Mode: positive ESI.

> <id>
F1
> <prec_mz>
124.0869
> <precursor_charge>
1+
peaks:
peak 81.0698 / 1,
peak 83.0605 / 5 "C4H7N2+ loss of C2H3N",
peak 84.0444 / 5,
peak 84.0557 / 1 "C3H6N3+ loss of C3H4",
peak 107.0605 / 3 "C6H7N2+ loss of NH3",
peak 124.0869 / 100 "C6H10N3+ precursor"
//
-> The ion is C6H10N3+. Likely class: Diazines. Estimated probability 1.00. Observed at 9.6 min.

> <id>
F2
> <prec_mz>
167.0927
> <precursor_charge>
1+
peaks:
peak 84.0445 / 11 "C4H6NO+ loss of C3H5N3",
peak 124.0870 / 10 "C6H10N3+ loss of HNCO",
peak 125.0821 / 100 "C5H9N4+ loss of C2H2O",
peak 126.0661 / 39 "C5H8N3O+ loss of C2H3N",
peak 149.0708 / 3,
peak 150.0655 / 4,
peak 167.0932 / 8 "C7H11N4O+ precursor"
//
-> The ion is C7H11N4O+. Likely class: Organonitrogen compounds. Estimated probability 0.98. Observed at 11.7 min.

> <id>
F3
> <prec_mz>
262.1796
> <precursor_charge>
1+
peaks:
peak 57.0703 / 8 "C4H9+",
peak 58.0656 / 21 "C3H8N+",
peak 149.0596 / 2 "C9H9O2+",
peak 164.1068 / 1 "C10H14NO+ loss of C6H10O",
peak 165.0907 / 1 "C10H13O2+ loss of C6H11N",
peak 179.1065 / 1 "C11H15O2+ loss of C5H9N",
peak 189.0909 / 5 "C12H13O2+ loss of C4H11N",
peak 205.1228 / 2 "C13H17O2+ loss of C3H7N",
peak 206.1175 / 2 "C12H16NO2+ loss of C4H8",
peak 217.1578 / 1,
peak 221.1544 / 1,
peak 245.1542 / 3 "C16H21O2+ loss of NH3",
peak 262.1799 / 100 "C16H24NO2+ precursor"
//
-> The ion is C16H24NO2+. Estimated probability 1.00. Observed at 11.8 min.

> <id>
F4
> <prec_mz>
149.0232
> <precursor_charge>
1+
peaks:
peak 50.8989 / 2,
peak 65.0390 / 4 "C5H5+ loss of C3O3",
peak 84.0326 / 3,
peak 107.0850 / 5,
peak 121.0283 / 17 "C7H5O2+ loss of CO",
peak 149.0234 / 100 "C8H5O3+ precursor"
//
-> The ion is C8H5O3+. Estimated probability 1.00. Observed at 9.7 min.

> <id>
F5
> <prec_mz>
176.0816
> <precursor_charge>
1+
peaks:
peak 89.0598 / 5,
peak 93.0448 / 9 "C5H5N2+ loss of C4H5NO",
peak 107.0603 / 4 "C6H7N2+ loss of C3H3NO",
peak 133.0755 / 5 "C8H9N2+ loss of HNCO",
peak 134.0711 / 18 "C7H8N3+ loss of C2H2O",
peak 135.0550 / 4 "C7H7N2O+ loss of C2H3N",
peak 135.0662 / 6,
peak 135.0914 / 7,
peak 136.0993 / 9,
peak 148.0864 / 7 "C8H10N3+ loss of CO",
peak 149.0821 / 4,
peak 149.1074 / 3,
peak 158.0704 / 4 "C9H8N3+ loss of H2O",
peak 176.0815 / 100 "C9H10N3O+ precursor"
//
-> The ion is C9H10N3O+. Estimated probability 0.99. Observed at 11.7 min.

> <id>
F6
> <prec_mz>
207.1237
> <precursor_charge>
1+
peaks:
peak 83.0593 / 18,
peak 84.0434 / 4,
peak 124.0869 / 23 "C6H10N3+ loss of C4H5NO",
peak 125.0709 / 3,
peak 148.0868 / 38 "C8H10N3+ loss of C2H5NO",
peak 149.0711 / 5 "C8H9N2O+ loss of C2H6N2",
peak 165.0770 / 8 "C7H9N4O+ loss of C3H6",
peak 165.1135 / 100 "C8H13N4+ loss of C2H2O",
peak 166.0975 / 28 "C8H12N3O+ loss of C2H3N",
peak 207.1252 / 24 "C10H15N4O+ precursor"
//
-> Ion C10H15N4O+, likely [M+H]+ of C10H14N4O; structure open. Estimated probability 0.80. Observed at 11.7 min.

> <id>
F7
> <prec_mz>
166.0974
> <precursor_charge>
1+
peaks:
peak 82.0653 / 3 "C5H8N+ loss of C3H4N2O",
peak 83.0605 / 9 "C4H7N2+ loss of C4H5NO",
peak 84.0445 / 32 "C4H6NO+ loss of C4H6N2",
peak 108.0444 / 5 "C6H6NO+ loss of C2H6N2",
peak 123.0920 / 2 "C7H11N2+ loss of HNCO",
peak 124.0869 / 28 "C6H10N3+ loss of C2H2O",
peak 125.0711 / 9 "C6H9N2O+ loss of C2H3N",
peak 125.0823 / 8,
peak 126.0551 / 6,
peak 126.0664 / 3 "C5H8N3O+ loss of C3H4",
peak 139.0865 / 2 "C7H11N2O+ loss of HCN",
peak 148.0867 / 10 "C8H10N3+ loss of H2O",
peak 149.0710 / 44 "C8H9N2O+ loss of NH3",
peak 166.0974 / 100 "C8H12N3O+ precursor"
//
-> The ion is C8H12N3O+. Estimated probability 1.00. Observed at 11.7 min.

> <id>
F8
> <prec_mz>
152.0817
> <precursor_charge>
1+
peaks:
peak 68.0499 / 3 "C4H6N+ loss of C3H4N2O",
peak 70.0291 / 5 "C3H4NO+ loss of C4H6N2",
peak 83.0605 / 7 "C4H7N2+ loss of C3H3NO",
peak 107.0602 / 4 "C6H7N2+ loss of CH3NO",
peak 109.0764 / 4 "C6H9N2+ loss of HNCO",
peak 110.0713 / 65 "C5H8N3+ loss of C2H2O",
peak 111.0550 / 12 "C5H7N2O+ loss of C2H3N",
peak 111.0667 / 20,
peak 111.0803 / 3,
peak 124.0868 / 34 "C6H10N3+ loss of CO",
peak 134.0710 / 6 "C7H8N3+ loss of H2O",
peak 135.0550 / 11 "C7H7N2O+ loss of NH3",
peak 135.0924 / 4,
peak 152.0815 / 100 "C7H10N3O+ precursor"
//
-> The ion is C7H10N3O+. Estimated probability 1.00. Observed at 9.4 min.
Possible structures for C7H11N3O2 [M+H-H2O]+ (probability): 0.30 3-amino-4-(1H-imidazol-5-yl)butanoic acid, NC(CC(=O)O)Cc1cnc[nH]1; 0.04 1-Methyl-L-histidine, Cn1cnc(CC(N)C(=O)O)c1; 0.66 none of these

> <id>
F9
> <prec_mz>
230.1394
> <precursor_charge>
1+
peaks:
peak 107.0604 / 5 "C6H7N2+",
peak 124.0869 / 2 "C6H10N3+",
peak 148.0868 / 27 "C8H10N3+ loss of C4H6N2",
peak 149.0707 / 10,
peak 149.0823 / 9 "C7H9N4+ loss of C5H7N",
peak 172.0874 / 7 "C10H10N3+ loss of C2H6N2",
peak 173.0826 / 2 "C9H9N4+ loss of C3H7N",
peak 188.0926 / 4 "C9H10N5+ loss of C3H6",
peak 188.1178 / 6 "C11H14N3+ loss of CH2N2",
peak 189.1139 / 21 "C10H13N4+ loss of C2H3N",
peak 190.0956 / 2,
peak 211.1262 / 7,
peak 213.1136 / 6 "C12H13N4+ loss of NH3",
peak 230.1398 / 100 "C12H16N5+ precursor"
//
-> The ion is C12H16N5+. Likely class: Diazines. Estimated probability 0.99. Observed at 11.8 min.

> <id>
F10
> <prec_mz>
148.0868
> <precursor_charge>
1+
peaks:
peak 64.9274 / 1,
peak 66.0344 / 1 "C4H4N+ loss of C4H6N2",
peak 80.0494 / 1 "C5H6N+ loss of C3H4N2",
peak 86.0884 / 1,
peak 107.0603 / 5 "C6H7N2+ loss of C2H3N",
peak 108.0555 / 2 "C5H6N3+ loss of C3H4",
peak 108.0679 / 1 "C6H8N2+•",
peak 121.0289 / 2,
peak 121.0758 / 4 "C7H9N2+ loss of HCN",
peak 123.9645 / 5,
peak 124.9675 / 2,
peak 140.0494 / 1,
peak 148.0868 / 100 "C8H10N3+ precursor"
//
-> The ion is C8H10N3+. Estimated probability 1.00. Observed at 9.2 min.

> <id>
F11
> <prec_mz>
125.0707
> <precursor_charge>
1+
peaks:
peak 83.0604 / 9 "C4H7N2+ loss of C2H2O",
peak 84.0444 / 33 "C4H6NO+ loss of C2H3N",
peak 84.0556 / 24,
peak 85.0760 / 1,
peak 97.0760 / 2 "C5H9N2+ loss of CO",
peak 107.0602 / 7 "C6H7N2+ loss of H2O",
peak 125.0711 / 100 "C6H9N2O+ precursor"
//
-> The ion is C6H9N2O+. Likely class: Diazines. Estimated probability 1.00. Observed at 11.8 min.

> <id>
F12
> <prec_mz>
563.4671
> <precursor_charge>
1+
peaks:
peak 153.0548 / 12 "C8H9O3+",
peak 181.0495 / 9 "C9H9O4+",
peak 191.1071 / 9 "C12H15O2+",
peak 209.1173 / 100 "C12H17O3+",
peak 237.1121 / 77 "C13H17O4+",
peak 293.1738 / 9 "C17H25O4+"
//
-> The ion is C35H63O5+. Estimated probability 0.98. Observed at 10.3 min.

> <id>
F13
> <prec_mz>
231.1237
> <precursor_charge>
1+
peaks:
peak 107.0603 / 11 "C6H7N2+",
peak 148.0868 / 69 "C8H10N3+ loss of C4H5NO",
peak 149.0710 / 13 "C8H9N2O+ loss of C4H6N2",
peak 149.0821 / 6 "C7H9N4+ loss of C5H6O",
peak 149.0925 / 8,
peak 150.0661 / 15 "C7H8N3O+ loss of C5H7N",
peak 150.0777 / 15,
peak 172.0867 / 11 "C10H10N3+ loss of C2H5NO",
peak 189.1141 / 37 "C10H13N4+ loss of C2H2O",
peak 190.0972 / 10 "C10H12N3O+ loss of C2H3N",
peak 190.1115 / 15,
peak 191.0930 / 7 "C9H11N4O+ loss of C3H4",
peak 214.0977 / 7 "C12H12N3O+ loss of NH3",
peak 231.1245 / 100 "C12H15N4O+ precursor"
//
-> Ion C12H15N4O+, likely [M+H]+ of C12H14N4O; structure open. Estimated probability 0.75. Observed at 11.7 min.

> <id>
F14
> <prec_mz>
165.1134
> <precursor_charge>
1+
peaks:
peak 59.0608 / 3 "C2H7N2+",
peak 66.0341 / 5 "C4H4N+ loss of C4H9N3",
peak 67.0293 / 2,
peak 83.0604 / 66 "C4H7N2+ loss of C4H6N2",
peak 107.0603 / 17 "C6H7N2+ loss of C2H6N2",
peak 123.0915 / 6 "C7H11N2+ loss of CH2N2",
peak 124.0868 / 29 "C6H10N3+ loss of C2H3N",
peak 125.0710 / 4,
peak 125.0820 / 30 "C5H9N4+ loss of C3H4",
peak 147.0916 / 5,
peak 148.0867 / 71 "C8H10N3+ loss of NH3",
peak 149.0820 / 7 "C7H9N4+ loss of CH4",
peak 165.1136 / 100 "C8H13N4+ precursor"
//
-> The ion is C8H13N4+. Estimated probability 1.00. Observed at 11.8 min.

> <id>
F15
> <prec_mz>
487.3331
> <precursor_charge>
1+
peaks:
peak 57.0704 / 12 "C4H9+",
peak 263.0826 / 32 "C14H16O3P+",
peak 319.1456 / 46 "C18H24O3P+",
peak 375.2086 / 100 "C22H32O3P+",
peak 376.2118 / 12,
peak 431.2710 / 34 "C26H40O3P+ loss of C4H8",
peak 432.2769 / 3,
peak 487.3351 / 4 "C30H48O3P+ precursor"
//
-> Ion C30H48O3P+, likely [M+H]+ of C30H47O3P; structure open. Likely class: Benzene and substituted derivatives. Estimated probability 0.97. Observed at 9.2 min.
Possible structures for C30H47O3P [M+H]+ (probability): 0.08 CCP(=O)(Oc1ccc(C(C)(C)C)cc1C(C)(C)C)Oc1ccc(C(C)(C)C)cc1C(C)(C)C (in silico); 0.06 bis(2,4-ditert-butyl-6-methylphenyl) hydrogen phosphite, Cc1cc(C(C)(C)C)cc(C(C)(C)C)c1OP(O)Oc1c(C)cc(C(C)(C)C)cc1C(C)(C)C; 0.04 bis(2,4-ditert-butylphenyl) ethyl phosphite, CCOP(Oc1ccc(C(C)(C)C)cc1C(C)(C)C)Oc1ccc(C(C)(C)C)cc1C(C)(C)C; 0.04 bis(2,6-ditert-butyl-4-methylphenyl) hydrogen phosphite, Cc1cc(C(C)(C)C)c(OP(O)Oc2c(C(C)(C)C)cc(C)cc2C(C)(C)C)c(C(C)(C)C)c1; 0.78 none of these

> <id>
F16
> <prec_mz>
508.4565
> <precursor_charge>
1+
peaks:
peak 57.0703 / 22 "C4H9+",
peak 66.0791 / 5,
peak 71.0858 / 38 "C5H11+",
peak 72.0608 / 5,
peak 85.1011 / 13 "C6H13+",
peak 89.0597 / 100,
peak 133.0861 / 47,
peak 223.1920 / 6,
peak 239.1492 / 12 "C10H23O6+",
peak 397.0259 / 6
//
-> Ion C28H62NO6+, likely [M+NH4]+ of C28H58O6; structure open. Likely class: Organooxygen compounds. Estimated probability 0.92. Observed at 9.2 min.
Possible structures for C28H58O6 [M+NH4]+ (probability): 0.49 2-[2-[2-[2-(2-octadecoxyethoxy)ethoxy]ethoxy]ethoxy]ethanol, CCCCCCCCCCCCCCCCCCOCCOCCOCCOCCOCCO; 0.51 none of these

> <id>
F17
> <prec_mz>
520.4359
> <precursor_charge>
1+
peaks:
peak 57.0703 / 13 "C4H9+",
peak 71.0857 / 6 "C5H11+",
peak 85.1007 / 5 "C6H13+",
peak 135.0438 / 5 "C8H7O2+",
peak 149.0600 / 18 "C9H9O2+",
peak 177.0545 / 100 "C10H9O3+",
peak 178.0580 / 5,
peak 195.0654 / 5 "C10H11O4+",
peak 213.0757 / 6,
peak 233.1183 / 7 "C14H17O3+",
peak 401.4780 / 3
//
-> Ion C32H58NO4+, likely [M+NH4]+ of C32H54O4; structure open. Estimated probability 0.98. Observed at 10.0 min.

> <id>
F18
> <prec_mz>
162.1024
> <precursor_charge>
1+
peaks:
peak 94.0648 / 2 "C6H8N+ loss of C3H4N2",
peak 110.0714 / 7 "C5H8N3+ loss of C4H4",
peak 119.0608 / 5 "C7H7N2+ loss of C2H5N",
peak 120.0553 / 3 "C6H6N3+ loss of C3H6",
peak 121.0761 / 9 "C7H9N2+ loss of C2H3N",
peak 122.0710 / 11 "C6H8N3+ loss of C3H4",
peak 122.0836 / 15 "C7H10N2+•",
peak 123.0788 / 3 "C6H9N3+•",
peak 134.0710 / 7 "C7H8N3+ loss of C2H4",
peak 135.0662 / 3,
peak 135.0914 / 8 "C8H11N2+ loss of HCN",
peak 140.0816 / 3,
peak 145.0754 / 3 "C9H9N2+ loss of NH3",
peak 162.1024 / 100 "C9H12N3+ precursor"
//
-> The ion is C9H12N3+. Estimated probability 1.00. Observed at 11.8 min.

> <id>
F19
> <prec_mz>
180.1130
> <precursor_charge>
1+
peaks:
peak 116.9717 / 20,
peak 121.0760 / 27 "C7H9N2+ loss of C2H5NO",
peak 135.0914 / 24 "C8H11N2+ loss of CH3NO",
peak 136.0865 / 8 "C7H10N3+ loss of C2H4O",
peak 138.0656 / 10 "C6H8N3O+ loss of C3H6",
peak 138.1025 / 67 "C7H12N3+ loss of C2H2O",
peak 139.0861 / 13 "C7H11N2O+ loss of C2H3N",
peak 139.9880 / 8,
peak 155.9746 / 18,
peak 162.0660 / 25,
peak 162.1020 / 18 "C9H12N3+ loss of H2O",
peak 163.0863 / 32 "C9H11N2O+ loss of NH3",
peak 164.0816 / 23 "C8H10N3O+ loss of CH4",
peak 180.1127 / 100 "C9H14N3O+ precursor"
//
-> Ion C9H14N3O+, likely [M+H]+ of C9H13N3O; structure open. Estimated probability 0.83. Observed at 11.8 min.

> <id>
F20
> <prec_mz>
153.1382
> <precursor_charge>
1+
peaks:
peak 59.0607 / 1 "C2H7N2+ loss of C7H10",
peak 70.0654 / 2 "C4H8N+ loss of C5H9N",
peak 71.0606 / 2 "C3H7N2+ loss of C6H10",
peak 94.0650 / 1 "C6H8N+ loss of C3H9N",
peak 95.0603 / 2 "C5H7N2+ loss of C4H10",
peak 110.0717 / 1,
peak 110.0838 / 2,
peak 111.0662 / 2,
peak 111.0916 / 5 "C6H11N2+ loss of C3H6",
peak 112.0754 / 2,
peak 112.0866 / 3,
peak 135.0914 / 1,
peak 136.0864 / 2,
peak 153.1385 / 100 "C9H17N2+ precursor"
//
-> The ion is C9H17N2+. Estimated probability 0.98. Observed at 11.8 min.

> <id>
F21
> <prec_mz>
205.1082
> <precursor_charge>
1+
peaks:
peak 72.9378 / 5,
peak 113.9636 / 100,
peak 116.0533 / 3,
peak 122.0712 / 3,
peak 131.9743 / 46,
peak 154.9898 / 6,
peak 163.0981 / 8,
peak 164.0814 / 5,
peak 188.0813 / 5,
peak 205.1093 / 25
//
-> Unassigned. Observed at 9.3 min.

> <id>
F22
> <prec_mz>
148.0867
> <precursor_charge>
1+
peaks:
peak 66.0340 / 2 "C4H4N+ loss of C4H6N2",
peak 80.0496 / 5 "C5H6N+ loss of C3H4N2",
peak 107.0604 / 7 "C6H7N2+ loss of C2H3N",
peak 108.0442 / 2,
peak 108.0555 / 2 "C5H6N3+ loss of C3H4",
peak 108.0683 / 4 "C6H8N2+•",
peak 120.0553 / 2 "C6H6N3+ loss of C2H4",
peak 121.0760 / 9 "C7H9N2+ loss of HCN",
peak 122.0707 / 1 "C6H8N3+ loss of C2H2",
peak 123.9641 / 1,
peak 125.0702 / 1,
peak 126.0546 / 1,
peak 138.0659 / 1,
peak 148.0866 / 100 "C8H10N3+ precursor"
//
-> The ion is C8H10N3+. Estimated probability 1.00. Observed at 11.7 min.

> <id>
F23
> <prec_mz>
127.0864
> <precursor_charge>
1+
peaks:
peak 57.9352 / 11,
peak 58.0656 / 12 "C3H8N+ loss of C3H3NO",
peak 59.0608 / 62 "C2H7N2+ loss of C4H4O",
peak 68.0498 / 4 "C4H6N+ loss of C2H5NO",
peak 69.0338 / 24 "C4H5O+ loss of C2H6N2",
peak 84.0441 / 4 "C4H6NO+ loss of C2H5N",
peak 85.0397 / 6 "C3H5N2O+ loss of C3H6",
peak 85.0515 / 4,
peak 85.0760 / 37 "C4H9N2+ loss of C2H2O",
peak 86.0349 / 5,
peak 86.0600 / 5 "C4H8NO+ loss of C2H3N",
peak 99.0915 / 12 "C5H11N2+ loss of CO",
peak 116.9716 / 15,
peak 127.0867 / 100 "C6H11N2O+ precursor"
//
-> Ion C6H11N2O+, likely [M+H]+ of C6H10N2O; structure open. Estimated probability 0.90. Observed at 9.1 min.
Possible structures for C6H10N2O [M+H]+ (probability): 0.45 2,4-dimethyl-4,5-dihydro-1H-pyrimidin-6-one, CC1=NC(C)CC(=O)N1; 0.06 2-methyl-1,4,5,6-tetrahydro-1,3-diazepin-7-one, CC1=NCCCC(=O)N1; 0.49 none of these

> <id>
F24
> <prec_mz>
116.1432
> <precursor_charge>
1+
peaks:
peak 56.0500 / 12,
peak 59.0609 / 2,
peak 70.0655 / 3,
peak 72.0812 / 1,
peak 73.0762 / 3,
peak 74.0715 / 1,
peak 74.0967 / 34 "C4H12N+ loss of C3H6",
peak 74.9377 / 3,
peak 75.0555 / 1,
peak 76.0395 / 5,
peak 85.0397 / 10,
peak 98.0713 / 1,
peak 116.1433 / 100 "C7H18N+ precursor"
//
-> Ion C7H18N+, likely [M+H]+ of C7H17N; structure open. Likely class: Organonitrogen compounds. Estimated probability 0.96. Observed at 11.8 min.
Possible structures for C7H17N [M+H]+ (probability): 0.10 N-methyl-N-propan-2-ylpropan-2-amine, CC(C)N(C)C(C)C; 0.90 none of these

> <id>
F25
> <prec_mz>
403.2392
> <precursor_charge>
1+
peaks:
peak 57.0705 / 32 "C4H9+",
peak 95.0492 / 7,
peak 227.1719 / 4,
peak 235.0518 / 100 "C12H12O3P+",
peak 236.0559 / 5,
peak 291.1140 / 90 "C16H20O3P+",
peak 292.1185 / 5,
peak 347.1772 / 92 "C20H28O3P+ loss of C4H8",
peak 348.1805 / 11
//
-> Ion C24H36O3P+, likely [M+H]+ of C24H35O3P; structure open. Likely class: Benzene and substituted derivatives. Estimated probability 0.97. Observed at 9.1 min.
Possible structures for C24H35O3P [M+H]+ (probability): 0.12 CC(C)(C)c1ccc(OP(O)Oc2ccc(C(C)(C)C)cc2C(C)(C)C)cc1; 0.09 CC(C)(C)c1ccc(OP(O)Oc2ccccc2C(C)(C)C)c(C(C)(C)C)c1; 0.04 CCCCOP(Oc1ccc(C(C)(C)C)cc1)Oc1ccc(C(C)(C)C)cc1 (in silico); 0.75 none of these

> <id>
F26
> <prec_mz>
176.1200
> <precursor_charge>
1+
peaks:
peak 94.0651 / 1 "C6H8N+ loss of C4H6N2",
peak 95.0604 / 2 "C5H7N2+ loss of C5H7N",
peak 134.0712 / 3 "C7H8N3+ loss of C3H6",
peak 135.0663 / 2,
peak 135.0915 / 5 "C8H11N2+ loss of C2H3N",
peak 136.0868 / 4 "C7H10N3+ loss of C3H4",
peak 136.0990 / 2 "C8H12N2+•",
peak 137.0949 / 1 "C7H11N3+•",
peak 148.0865 / 3 "C8H10N3+ loss of C2H4",
peak 158.0706 / 1,
peak 159.0654 / 2,
peak 159.0912 / 4 "C10H11N2+ loss of NH3",
peak 161.0948 / 4 "C9H11N3+•",
peak 176.1180 / 100 "C10H14N3+ precursor"
//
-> The ion is C10H14N3+. Estimated probability 0.92. Observed at 11.8 min.

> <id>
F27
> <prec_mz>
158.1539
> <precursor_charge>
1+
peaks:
peak 57.0703 / 9 "C4H9+",
peak 90.9767 / 3,
peak 91.9133 / 2,
peak 102.0914 / 42 "C5H12NO+ loss of C4H8",
peak 117.9597 / 4,
peak 158.1539 / 100 "C9H20NO+ precursor"
//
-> Ion C9H20NO+, likely [M+H]+ of C9H19NO; structure open. Estimated probability 0.97. Observed at 9.1 min.

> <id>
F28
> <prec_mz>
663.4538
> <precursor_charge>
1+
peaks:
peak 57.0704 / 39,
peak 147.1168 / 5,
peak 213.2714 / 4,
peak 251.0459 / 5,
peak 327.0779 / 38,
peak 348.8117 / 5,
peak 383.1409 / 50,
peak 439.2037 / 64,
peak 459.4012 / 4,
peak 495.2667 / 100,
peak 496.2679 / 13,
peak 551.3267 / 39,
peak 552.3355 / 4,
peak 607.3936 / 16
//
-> No annotation. Observed at 10.6 min.

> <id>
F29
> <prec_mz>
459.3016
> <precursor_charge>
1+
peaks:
peak 57.0704 / 24 "C4H9+",
peak 95.0492 / 5,
peak 235.0519 / 76 "C12H12O3P+",
peak 236.0550 / 5,
peak 291.1140 / 75 "C16H20O3P+",
peak 292.1173 / 5,
peak 347.1771 / 100 "C20H28O3P+",
peak 348.1808 / 10,
peak 403.2421 / 11
//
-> Ion C28H44O3P+, likely [M+H]+ of C28H43O3P; structure open. Likely class: Benzene and substituted derivatives. Estimated probability 0.91. Observed at 9.1 min.
Possible structures for C28H43O3P [M+H]+ (probability): 0.49 bis(2,4-ditert-butylphenyl) hydrogen phosphite, CC(C)(C)c1ccc(OP(O)Oc2ccc(C(C)(C)C)cc2C(C)(C)C)c(C(C)(C)C)c1; 0.03 bis(3,5-ditert-butylphenyl) hydrogen phosphite, CC(C)(C)c1cc(OP(O)Oc2cc(C(C)(C)C)cc(C(C)(C)C)c2)cc(C(C)(C)C)c1; 0.03 bis(3,4-ditert-butylphenyl) hydrogen phosphite, CC(C)(C)c1ccc(OP(O)Oc2ccc(C(C)(C)C)c(C(C)(C)C)c2)cc1C(C)(C)C; 0.45 none of these

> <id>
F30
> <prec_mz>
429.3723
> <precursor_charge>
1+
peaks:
peak 57.0704 / 6 "C4H9+",
peak 71.0858 / 5 "C5H11+",
peak 81.0701 / 20 "C6H9+",
peak 91.0574 / 7,
peak 95.0855 / 19 "C7H11+",
peak 111.1170 / 5 "C8H15+",
peak 175.1111 / 8 "C12H15O+",
peak 305.1920 / 4,
peak 398.7525 / 5,
peak 411.3636 / 5 "C29H47O+ loss of H2O",
peak 429.3726 / 100 "C29H49O2+ precursor"
//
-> The ion is C29H49O2+. Likely class: Steroids and steroid derivatives. Estimated probability 0.99. Observed at 9.2 min.

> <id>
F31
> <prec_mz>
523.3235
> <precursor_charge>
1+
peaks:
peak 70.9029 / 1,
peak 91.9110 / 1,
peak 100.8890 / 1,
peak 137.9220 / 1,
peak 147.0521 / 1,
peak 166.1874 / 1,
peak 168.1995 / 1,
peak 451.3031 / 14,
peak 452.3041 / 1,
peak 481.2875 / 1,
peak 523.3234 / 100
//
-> Unassigned. Observed at 9.1 min.

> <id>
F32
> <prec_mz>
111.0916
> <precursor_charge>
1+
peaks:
peak 69.0450 / 3 "C3H5N2+ loss of C3H6",
peak 70.0654 / 17 "C4H8N+ loss of C2H3N",
peak 83.0604 / 1 "C4H7N2+ loss of C2H4",
peak 93.0447 / 1,
peak 94.0650 / 1 "C6H8N+ loss of NH3",
peak 96.0681 / 1,
peak 111.0915 / 100 "C6H11N2+ precursor"
//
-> The ion is C6H11N2+. Estimated probability 1.00. Observed at 11.8 min.

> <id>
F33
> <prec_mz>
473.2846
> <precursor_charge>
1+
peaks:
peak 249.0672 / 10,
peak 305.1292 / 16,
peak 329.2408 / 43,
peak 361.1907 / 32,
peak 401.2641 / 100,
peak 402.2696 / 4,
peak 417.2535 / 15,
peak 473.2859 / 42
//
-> Unassigned. Observed at 9.1 min.

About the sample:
Species: Homo sapiens
Mass spectrometer: Q Exactive
Study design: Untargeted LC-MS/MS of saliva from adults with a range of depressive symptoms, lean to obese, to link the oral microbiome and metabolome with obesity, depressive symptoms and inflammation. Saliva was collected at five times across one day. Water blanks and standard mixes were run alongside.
Sample metadata: material: saliva; extract: 80% methanol; time: 12:00 h
Dataset: SEED - Saliva Dataset
